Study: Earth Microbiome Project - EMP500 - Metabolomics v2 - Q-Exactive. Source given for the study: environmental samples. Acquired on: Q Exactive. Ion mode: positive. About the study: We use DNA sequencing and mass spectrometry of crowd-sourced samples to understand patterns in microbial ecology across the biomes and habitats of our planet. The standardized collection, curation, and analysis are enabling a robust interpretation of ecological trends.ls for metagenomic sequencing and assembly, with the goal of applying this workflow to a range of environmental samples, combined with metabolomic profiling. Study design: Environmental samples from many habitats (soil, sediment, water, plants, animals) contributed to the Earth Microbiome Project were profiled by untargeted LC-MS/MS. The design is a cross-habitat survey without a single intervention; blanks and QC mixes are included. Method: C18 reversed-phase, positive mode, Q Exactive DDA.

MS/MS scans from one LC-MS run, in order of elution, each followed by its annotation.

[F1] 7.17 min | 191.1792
{"data": {"191.179": [100.0, "precursor"], "135.117": 55.6, "95.085": [42.7, "C7H11+ (loss of C7H12)"], "121.101": 41.2, "109.101": [35.7, "C8H13+ (loss of C6H10)"], "149.132": [26.9, "C11H17+ (loss of C3H6)"], "107.085": [22.9, "C8H11+ (loss of C6H12)"], "93.070": [14.0, "C7H9+ (loss of C7H14)"], "69.070": [11.3, "C5H9+"], "83.086": [9.9, "C6H11+"], "81.070": [8.3, "C6H9+"], "145.101": 7.8, "97.101": [5.8, "C7H13+ (loss of C7H10)"], "123.117": 5.0, "55.055": [3.6, "C4H7+"], "105.070": [3.5, "C8H9+ (loss of C6H14)"], "67.055": [3.5, "C5H7+"], "79.054": [3.1, "C6H7+"], "119.085": [2.8, "C9H11+ (loss of C5H12)"], "147.117": [2.7, "C11H15+ (loss of C3H8)"], "57.070": [2.7, "C4H9+"], "173.096": 2.6, "91.054": [2.6, "C7H7+"], "163.148": [2.4, "C12H19+ (loss of C2H4)"], "135.044": 2.4, "131.085": 2.4, "133.101": 1.9}}
Assignment: Ion formula C14H23+; adduct and structure open. Estimated probability 1.00.

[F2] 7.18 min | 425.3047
{"data": {"379.299": [100.0, "C27H39O+ (loss of CH2O2)"], "95.085": [40.9, "C7H11+"], "365.283": [26.4, "C26H37O+ (loss of C2H4O2)"], "109.101": [25.9, "C8H13+"], "159.080": [25.1, "C11H11O+"], "161.096": [24.3, "C11H13O+"], "227.143": [22.5, "C16H19O+"], "81.070": [20.5, "C6H9+"], "173.096": [20.1, "C12H13O+"], "123.117": 16.3, "201.127": [13.7, "C14H17O+"], "213.127": [13.7, "C15H17O+"], "83.086": [13.2, "C6H11+"], "107.085": [13.1, "C8H11+"], "121.101": 12.4, "69.070": [11.6, "C5H9+"], "177.164": [11.5, "C13H21+"], "133.101": 11.4, "205.122": [11.1, "C13H17O2+"], "209.132": [10.9, "C16H17+"], "187.112": [10.8, "C13H15O+"], "163.148": [10.7, "C12H19+"], "145.101": [10.5, "C11H13+"], "205.195": [9.9, "C15H25+"], "135.117": 9.6, "119.086": [9.3, "C9H11+"], "159.117": [8.6, "C12H15+"], "137.133": [8.6, "C10H17+"], "171.117": [8.5, "C13H15+"], "219.138": [8.5, "C14H19O2+"], "157.101": [8.5, "C12H13+"], "241.159": [8.4, "C17H21O+"], "381.315": [8.4, "C27H41O+ (loss of CO2)"], "229.158": [8.3, "C16H21O+"], "151.148": [8.2, "C11H19+"], "185.133": [8.0, "C14H17+"]}}
Assignment: Ion formula C28H41O3+; adduct and structure open. Estimated probability 0.99.

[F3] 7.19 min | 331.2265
{"data": {"135.080": [100.0, "C9H11O+"], "81.034": [26.8, "C5H5O+"], "145.101": [24.4, "C11H13+"], "95.049": [20.9, "C6H7O+"], "137.096": [20.4, "C9H13O+"], "93.070": [19.6, "C7H9+"], "107.085": [19.1, "C8H11+"], "331.226": [18.9, "precursor"], "133.101": 18.7, "313.216": [18.6, "C21H29O2+ (loss of H2O)"], "159.117": [17.3, "C12H15+"], "119.085": [16.6, "C9H11+"], "81.070": [16.6, "C6H9+"], "95.085": [16.1, "C7H11+"], "135.117": 16.0, "163.112": [14.8, "C11H15O+"], "177.127": [14.6, "C12H17O+"], "121.065": [14.4, "C8H9O+"], "149.096": [14.2, "C10H13O+"], "161.096": [11.6, "C11H13O+"], "105.070": [11.1, "C8H9+"], "121.101": 11.0, "109.065": [10.7, "C7H9O+"], "109.101": [9.9, "C8H13+"], "131.085": [9.7, "C10H11+"], "153.091": [8.5, "C9H13O2+"], "79.054": [8.5, "C6H7+"], "147.117": [6.6, "C11H15+"], "179.107": [6.5, "C11H15O2+"], "67.055": [6.5, "C5H7+"], "117.070": [6.2, "C9H9+"], "91.054": [6.1, "C7H7+"], "127.075": [5.9, "C7H11O2+"], "151.111": [5.8, "C10H15O+"], "295.206": [5.6, "C21H27O+ (loss of 2 H2O)"], "175.112": [5.3, "C12H15O+"]}}
Assignment: Ion formula C21H31O3+; adduct and structure open. Estimated probability 1.00.

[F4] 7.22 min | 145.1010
{"data": {"145.101": [100.0, "precursor"], "117.070": [17.5, "C9H9+ (loss of C2H4)"], "105.070": [12.3, "C8H9+ (loss of C3H4)"], "130.078": [9.6, "C10H10+•"], "91.054": [4.9, "C7H7+ (loss of C4H6)"], "143.086": 3.7, "121.966": 2.6, "115.054": [1.9, "C9H7+ (loss of C2H6)"], "129.070": [1.3, "C10H9+ (loss of CH4)"], "128.062": 0.8, "116.062": 0.7, "67.055": 0.7, "103.054": 0.6}}
Assignment: Ion formula C11H13+; adduct and structure open. Possibly formed in the source. Estimated probability 1.00.

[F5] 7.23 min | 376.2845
{"data": {"116.071": [100.0, "C5H10NO2+"], "70.065": [26.1, "C4H8N+"], "376.285": [17.1, "precursor"], "163.148": [15.5, "C12H19+"], "149.132": [13.3, "C11H17+"], "81.070": [9.6, "C6H9+"], "93.070": [9.3, "C7H9+"], "107.085": [9.3, "C8H11+"], "95.085": [8.4, "C7H11+"], "261.221": [8.2, "C18H29O+"], "191.143": 8.1, "121.101": 7.4, "243.211": [7.2, "C18H27+"], "173.132": [5.2, "C13H17+"], "187.148": [4.8, "C14H19+"], "306.206": 4.7, "135.117": 4.4, "109.101": [4.1, "C8H13+"], "161.132": [3.4, "C12H17+"]}}
Assignment: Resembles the [M+H]+ spectrum of FA 18:3 amide of norvaline (m/z 378.3003); the precursor differs by -H2. Likely C23H37NO3, observed as [M+H]+. Probably two fewer hydrogens (one more ring or double bond); the site is not known. The link is tentative.

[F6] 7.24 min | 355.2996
{"data": {"355.300": [100.0, "precursor"], "95.085": [66.5, "C7H11+"], "163.148": [66.1, "C12H19+"], "109.101": [49.6, "C8H13+"], "81.070": [47.8, "C6H9+"], "189.164": [41.5, "C14H21+"], "337.289": [38.9, "C25H37+ (loss of H2O)"], "107.085": [37.9, "C8H11+"], "121.101": 31.7, "125.096": [30.2, "C8H13O+"], "123.117": 29.9, "119.086": [27.1, "C9H11+"], "159.117": [27.0, "C12H15+"], "173.132": [27.0, "C13H17+"], "147.117": [26.5, "C11H15+"], "133.101": 26.2, "145.101": [24.0, "C11H13+"], "135.117": 24.0, "177.164": [22.9, "C13H21+"], "137.132": [22.9, "C10H17+"], "105.070": [20.9, "C8H9+"], "199.148": [20.2, "C15H19+"], "69.070": [20.0, "C5H9+"], "149.132": [19.9, "C11H17+"], "203.107": 19.9, "83.086": [19.3, "C6H11+"], "175.148": [19.3, "C13H19+"], "217.159": [19.2, "C15H21O+"], "271.242": [19.2, "C20H31+ (loss of C5H8O)"], "161.132": [19.2, "C12H17+"], "93.070": [19.0, "C7H9+"], "171.117": [18.7, "C13H15+"], "157.101": [17.9, "C12H13+"], "187.148": [16.2, "C14H19+"], "203.179": [14.8, "C15H23+"], "201.163": [14.1, "C15H21+"]}}
Assignment: Ion formula C25H39O+; adduct and structure open. Estimated probability 0.99.

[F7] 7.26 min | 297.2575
{"data": {"297.257": [100.0, "precursor"], "159.117": [16.9, "C12H15+"], "95.085": [16.5, "C7H11+"], "145.101": [13.3, "C11H13+"], "121.101": 12.8, "227.179": [12.5, "C17H23+ (loss of C5H10)"], "173.132": [12.5, "C13H17+"], "213.164": [12.4, "C16H21+ (loss of C6H12)"], "109.101": [12.1, "C8H13+"], "107.085": [10.5, "C8H11+"], "189.164": [10.3, "C14H21+"], "187.148": [9.6, "C14H19+"], "201.163": [9.6, "C15H21+ (loss of C7H12)"], "93.070": [9.5, "C7H9+"], "81.070": [9.2, "C6H9+"], "133.101": 8.8, "241.195": [8.6, "C18H25+ (loss of C4H8)"], "119.085": [8.0, "C9H11+"], "147.117": [7.8, "C11H15+"], "199.148": [7.0, "C15H19+ (loss of C7H14)"], "175.148": [6.8, "C13H19+"], "131.085": [6.7, "C10H11+"], "123.117": 6.4, "105.070": [6.2, "C8H9+"], "135.117": 6.1, "171.117": [5.9, "C13H15+"], "161.132": [5.7, "C12H17+"], "83.086": [5.5, "C6H11+"], "185.132": [5.3, "C14H17+"], "215.179": [5.2, "C16H23+ (loss of C6H10)"], "157.101": [5.0, "C12H13+"], "149.132": [5.0, "C11H17+"], "163.148": [4.7, "C12H19+"], "69.070": [4.3, "C5H9+"], "203.179": [4.0, "C15H23+ (loss of C7H10)"], "143.085": [3.4, "C11H11+"]}}
Assignment: Ion formula C22H33+; adduct and structure open. Estimated probability 0.92.

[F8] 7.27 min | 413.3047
{"data": {"413.306": [100.0, "precursor"], "95.086": [67.6, "C7H11+"], "395.294": [61.4, "C27H39O2+ (loss of H2O)"], "109.101": [59.7, "C8H13+"], "177.164": [39.6, "C13H21+"], "123.117": 36.6, "81.070": [35.7, "C6H9+"], "133.101": 30.0, "121.101": 29.0, "205.195": [26.7, "C15H25+"], "107.085": [25.1, "C8H11+"], "163.148": [23.8, "C12H19+"], "135.117": 23.6, "149.132": [22.3, "C11H17+"], "151.148": [21.6, "C11H19+"], "367.299": [20.1, "C26H39O+ (loss of CH2O2)"], "159.117": [19.6, "C12H15+"], "189.091": [19.3, "C12H13O2+"], "83.086": [18.8, "C6H11+"], "147.080": [18.8, "C10H11O+"], "137.132": [18.3, "C10H17+"], "171.116": [17.0, "C13H15+"], "243.138": [17.0, "C16H19O2+"], "147.117": [16.7, "C11H15+"], "69.070": [16.4, "C5H9+"], "119.085": [16.4, "C9H11+"], "257.154": [16.1, "C17H21O2+"], "145.101": [15.7, "C11H13+"], "93.070": [15.1, "C7H9+"], "173.132": [14.0, "C13H17+"], "157.101": [13.8, "C12H13+"], "105.070": [13.4, "C8H9+"], "185.132": [13.4, "C14H17+"], "189.163": [13.2, "C14H21+"], "161.133": [13.0, "C12H17+"], "161.096": [12.1, "C11H13O+"]}}
Assignment: Ion formula C27H41O3+; adduct and structure open. Estimated probability 1.00.

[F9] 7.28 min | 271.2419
{"data": {"271.242": [100.0, "precursor"], "187.148": [44.1, "C14H19+ (loss of C6H12)"], "201.164": [33.6, "C15H21+ (loss of C5H10)"], "147.117": [32.5, "C11H15+"], "119.085": [28.2, "C9H11+"], "145.101": [22.4, "C11H13+"], "133.101": 22.3, "159.117": [19.2, "C12H15+"], "173.132": [18.7, "C13H17+ (loss of C7H14)"], "95.085": [18.1, "C7H11+"], "109.101": [15.1, "C8H13+"], "161.132": [15.0, "C12H17+"], "215.179": [13.1, "C16H23+ (loss of C4H8)"], "175.148": [11.2, "C13H19+ (loss of C7H12)"], "81.070": [11.1, "C6H9+"], "105.070": [10.7, "C8H9+"], "107.085": [10.6, "C8H11+"], "163.148": [10.3, "C12H19+"], "135.117": 9.7, "123.117": 9.6, "131.085": [9.5, "C10H11+"], "121.101": 9.4, "69.070": [9.2, "C5H9+"], "149.132": [7.8, "C11H17+"], "83.086": [6.8, "C6H11+"], "177.163": [6.5, "C13H21+ (loss of C7H10)"], "189.163": [6.3, "C14H21+ (loss of C6H10)"], "93.070": [5.9, "C7H9+"], "57.070": [5.6, "C4H9+"], "55.055": [5.6, "C4H7+"], "229.195": [5.2, "C17H25+ (loss of C3H6)"], "97.101": [4.9, "C7H13+"], "137.132": [4.2, "C10H17+"], "67.055": [3.7, "C5H7+"], "117.070": [2.4, "C9H9+"], "243.211": [2.3, "C18H27+ (loss of C2H4)"]}}
Assignment: Ion formula C20H31+; adduct and structure open. Estimated probability 1.00.

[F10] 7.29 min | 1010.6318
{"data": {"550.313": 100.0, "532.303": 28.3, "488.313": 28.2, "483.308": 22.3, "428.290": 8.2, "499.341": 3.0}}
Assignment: Unknown.

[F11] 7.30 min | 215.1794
{"data": {"215.179": [100.0, "precursor"], "159.117": [13.2, "C12H15+ (loss of C4H8)"], "186.140": [10.7, "C14H18+•"], "145.101": [10.1, "C11H13+ (loss of C5H10)"], "173.132": [9.0, "C13H17+ (loss of C3H6)"], "187.148": [6.3, "C14H19+ (loss of C2H4)"], "131.085": [5.0, "C10H11+ (loss of C6H12)"], "171.117": [4.2, "C13H15+ (loss of C3H8)"], "157.101": [2.2, "C12H13+ (loss of C4H10)"], "133.101": 2.1, "107.085": [1.6, "C8H11+"], "119.085": [1.5, "C9H11+ (loss of C7H12)"], "197.132": 1.1, "109.101": [1.1, "C8H13+"], "117.070": [1.0, "C9H9+ (loss of C7H14)"], "95.085": [1.0, "C7H11+"], "147.117": [1.0, "C11H15+ (loss of C5H8)"], "121.101": 0.9, "105.070": [0.9, "C8H9+"], "143.085": [0.9, "C11H11+ (loss of C5H12)"], "158.109": 0.8, "81.070": [0.8, "C6H9+"], "169.101": 0.7, "93.070": [0.7, "C7H9+"], "200.156": 0.7, "55.055": [0.6, "C4H7+"], "155.085": 0.6, "57.070": [0.6, "C4H9+"], "182.109": 0.5, "156.093": 0.5, "172.125": 0.5}}
Assignment: Ion formula C16H23+; adduct and structure open. Estimated probability 1.00.

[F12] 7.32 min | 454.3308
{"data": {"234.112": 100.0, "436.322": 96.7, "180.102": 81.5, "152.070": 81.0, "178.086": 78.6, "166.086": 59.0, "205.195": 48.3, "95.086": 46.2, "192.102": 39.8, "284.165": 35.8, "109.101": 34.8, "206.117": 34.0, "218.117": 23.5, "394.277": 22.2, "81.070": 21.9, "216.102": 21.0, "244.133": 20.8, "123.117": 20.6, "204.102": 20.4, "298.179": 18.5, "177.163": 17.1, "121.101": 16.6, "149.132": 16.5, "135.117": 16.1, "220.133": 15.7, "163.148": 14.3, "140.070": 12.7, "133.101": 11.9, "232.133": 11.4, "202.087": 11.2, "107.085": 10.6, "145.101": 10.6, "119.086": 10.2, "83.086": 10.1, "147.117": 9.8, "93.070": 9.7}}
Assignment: Unassigned.
